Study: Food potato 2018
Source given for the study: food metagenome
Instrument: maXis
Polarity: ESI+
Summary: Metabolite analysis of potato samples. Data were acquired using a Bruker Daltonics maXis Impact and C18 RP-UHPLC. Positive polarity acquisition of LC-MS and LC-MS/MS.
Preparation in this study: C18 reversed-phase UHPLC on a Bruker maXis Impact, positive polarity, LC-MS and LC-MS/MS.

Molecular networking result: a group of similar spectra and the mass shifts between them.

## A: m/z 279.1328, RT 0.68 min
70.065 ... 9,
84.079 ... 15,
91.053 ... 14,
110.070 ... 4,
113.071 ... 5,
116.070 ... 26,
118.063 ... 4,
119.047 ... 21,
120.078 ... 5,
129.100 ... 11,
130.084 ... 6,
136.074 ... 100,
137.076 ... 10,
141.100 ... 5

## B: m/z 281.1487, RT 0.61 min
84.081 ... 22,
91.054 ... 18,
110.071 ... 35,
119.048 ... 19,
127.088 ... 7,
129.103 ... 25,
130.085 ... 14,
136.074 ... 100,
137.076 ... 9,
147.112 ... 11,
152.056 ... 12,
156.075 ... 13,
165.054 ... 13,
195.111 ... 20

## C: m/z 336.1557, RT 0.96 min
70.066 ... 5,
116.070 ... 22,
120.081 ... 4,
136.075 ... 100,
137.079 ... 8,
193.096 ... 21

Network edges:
C - A: 57.023 (+C2H3NO)
B - A: 2.016 (+H2)

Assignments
A: Assigned ions: 119.047 C8H7O+, 116.070 C5H10NO2+. [M+H]+ of C14H18N2O4. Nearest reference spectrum tyrosyl-proline, NC(Cc1ccc(O)cc1)C(=O)N1CCCC1C(=O)O; the fit is partial, so an isomer is as likely. Class: Organic acids and derivatives > Carboxylic acids and derivatives.
C: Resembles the [M+H]+ spectrum of tyrosyl-proline (NC(Cc1ccc(O)cc1)C(=O)N1CCCC1C(=O)O, m/z 279.1339); the precursor differs by +C2H3NO. Ion C16H22N3O5+, neutral C16H21N3O5. Treat the relationship as a lead only.
B: Main product ions: 195.111 C10H15N2O2+, 119.048 C8H7O+, 91.054 C7H7+, 84.081 C5H10N+. Likely formula C14H20N2O4 ([M+H]+, ion C14H21N2O4+). Class: Carboxylic acids and derivatives. Confidence 0.96.
